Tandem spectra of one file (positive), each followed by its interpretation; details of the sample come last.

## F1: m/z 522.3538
184.073 / 94 [C5H15NO4P+]
327.201 / 13
495.389 / 3
496.338 / 3
499.347 / 9
504.340 / 3
512.414 / 31
522.354 / 100 [precursor]
Interpretation: Composition C26H53NO7P+; not identified further. Likely class: Glycerophospholipids. RT 1.6 min.

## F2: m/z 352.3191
55.022 / 5
55.057 / 3
57.034 / 2
57.071 / 18 [C4H9+]
67.056 / 15
69.081 / 10
81.071 / 22 [C6H9+]
83.087 / 8
121.098 / 14
121.112 / 5
123.119 / 19
133.101 / 13 [C10H13+]
135.121 / 4
137.131 / 20 [C10H17+]
149.131 / 4
165.131 / 4
191.142 / 6 [C13H19O+]
195.174 / 6 [C13H23O+]
217.092 / 9
222.797 / 2
222.904 / 5
227.179 / 14
249.828 / 2
267.215 / 3
317.285 / 8 [C22H37O+ (loss of H2O + NH3)]
335.293 / 69 [C22H39O2+ (loss of NH3)]
352.321 / 100 [precursor]
Interpretation: Composition C22H42NO2+; not identified further. RT 2.1 min.

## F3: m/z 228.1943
55.056 / 24
57.073 / 7
67.056 / 21
69.071 / 4
81.070 / 8 [C6H9+]
83.088 / 5
95.087 / 19 [C7H11+]
109.101 / 8 [C8H13+]
119.084 / 6
121.099 / 7
123.081 / 5 [C8H11O+]
123.119 / 4
127.087 / 15
133.100 / 21 [C10H13+ (loss of C3H13NO2)]
135.116 / 13 [C10H15+ (loss of C3H11NO2)]
137.095 / 13
147.117 / 7 [C11H15+ (loss of C2H11NO2)]
149.060 / 12
149.130 / 4
151.109 / 7
151.147 / 12 [C11H19+ (loss of C2H7NO2)]
175.148 / 58 [C13H19+ (loss of 2 H2O + NH3)]
193.159 / 31 [C13H21O+ (loss of H2O + NH3)]
205.990 / 8
211.106 / 10
211.167 / 24
211.192 / 6
228.196 / 100 [precursor]
Interpretation: Ion C13H26NO2+, likely [M+H]+ of C13H25NO2; structure open. Likely class: Fatty Acyls. RT 3.4 min.
Possible structures for C13H25NO2 [M+H]+ (probability): 13-aminotridec-8-enoic acid, NCCCCC=CCCCCCCC(=O)O 0.52 | 1-(heptan-2-ylamino)cyclopentane-1-carboxylic acid, CCCCCC(C)NC1(C(=O)O)CCCC1 0.03 | none of these 0.45

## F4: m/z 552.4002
104.107 / 2 [C5H14NO+]
125.000 / 1 [C2H6O4P+]
149.022 / 1
184.073 / 24 [C5H15NO4P+]
279.158 / 1 [C16H23O4+]
301.138 / 1
369.335 / 1
391.282 / 8
413.264 / 26 [C19H42O7P+]
436.338 / 10
478.388 / 15
534.391 / 6 [C28H57NO6P+ (loss of H2O)]
552.401 / 100 [precursor]
Interpretation: Level 3: LPC 20:0 | C28H58NO7P | [M+H]+. RT 3.4 min.

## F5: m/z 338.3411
55.057 / 1
57.072 / 2
69.072 / 2
71.087 / 1
81.071 / 1 [C6H9+]
83.087 / 2 [C6H11+]
95.087 / 1 [C7H11+]
97.102 / 2 [C7H13+]
109.101 / 1
121.101 / 2 [C9H13+]
123.117 / 1
125.096 / 1 [C8H13O+]
128.107 / 1 [C7H14NO+]
135.117 / 2 [C10H15+]
139.112 / 1
142.123 / 1
149.133 / 2 [C11H17+]
163.148 / 1 [C12H19+]
177.164 / 1
198.185 / 1
240.233 / 1
254.248 / 1
268.262 / 1
282.280 / 1
303.305 / 7 [C22H39+ (loss of H2O + NH3)]
312.326 / 22 [C20H42NO+ (loss of C2H2)]
321.315 / 13 [C22H41O+ (loss of NH3)]
338.342 / 100 [precursor]
Interpretation: Composition C22H44NO+; not identified further. Likely class: Fatty Acyls. RT 4.5 min.

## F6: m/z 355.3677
303.305 / 8
321.316 / 16
338.342 / 100 [C22H44NO+ (loss of NH3)]
339.346 / 14
345.353 / 3
Interpretation: Composition C22H47N2O+; not identified further. Another ion of the same compound would help confirm this. RT 4.5 min.

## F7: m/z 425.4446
88.113 / 33 [C5H14N+]
147.116 / 3
303.303 / 13
321.314 / 14
338.342 / 100 [C22H44NO+ (loss of C5H13N)]
339.341 / 4
344.346 / 9
385.367 / 3
396.391 / 4
417.158 / 24
Interpretation: Composition C27H57N2O+; not identified further. RT 4.6 min.

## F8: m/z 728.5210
184.072 / 46 [C5H15NO4P+]
223.062 / 9 [C14H9NO2+•]
225.043 / 5 [C13H7NO3+•]
297.083 / 25
299.063 / 48
303.020 / 3
341.107 / 6
355.069 / 31
371.103 / 6
373.079 / 14
388.355 / 3 [C26H46NO+]
389.358 / 3
391.282 / 6 [C24H39O4+]
415.129 / 6
436.349 / 2
595.140 / 13
595.345 / 2
608.467 / 30
612.161 / 51
623.318 / 8
623.349 / 16
640.193 / 22
726.215 / 2
728.521 / 100 [precursor]
Interpretation: PC 32:3, C40H74NO8P, [M+H]+; phosphatidylcholine by its class-specific fragments. RT 5.4 min.

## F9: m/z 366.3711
331.337 / 3
340.357 / 39 [C22H46NO+ (loss of C2H2)]
349.349 / 7
352.357 / 100 [C23H46NO+ (loss of CH2)]
366.373 / 48 [precursor]
Interpretation: Composition C24H48NO+; not identified further. RT 5.4 min.

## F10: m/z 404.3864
133.100 / 6 [C10H13+]
135.117 / 10 [C10H15+]
147.115 / 12
149.132 / 7 [C11H17+]
161.132 / 11 [C12H17+]
175.147 / 5 [C13H19+]
203.178 / 4 [C15H23+]
215.177 / 3
259.240 / 4
273.256 / 5 [C20H33+]
369.350 / 100 [C27H45+ (loss of H2O + NH3)]
404.386 / 4 [precursor]
Interpretation: Composition C27H50NO+; not identified further. Likely class: Steroids and steroid derivatives. RT 6.0 min.

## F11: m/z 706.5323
184.073 / 38 [C5H15NO4P+]
185.076 / 2
681.469 / 12
686.179 / 2
698.497 / 6
706.538 / 100 [precursor]
Interpretation: PC 30:0, C38H76NO8P, [M+H]+; phosphatidylcholine by its class-specific fragments. RT 6.2 min.

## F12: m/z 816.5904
184.073 / 20 [C5H15NO4P+]
758.565 / 31 [C46H79O6P+•]
816.588 / 100 [precursor]
Interpretation: ether phosphatidylcholine; PC O-40:8; C48H82NO7P; [M+H]+. RT 6.7 min.

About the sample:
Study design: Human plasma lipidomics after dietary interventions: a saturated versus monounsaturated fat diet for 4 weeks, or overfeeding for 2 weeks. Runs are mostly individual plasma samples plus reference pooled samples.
This injection: run type: pooled QC
Dataset: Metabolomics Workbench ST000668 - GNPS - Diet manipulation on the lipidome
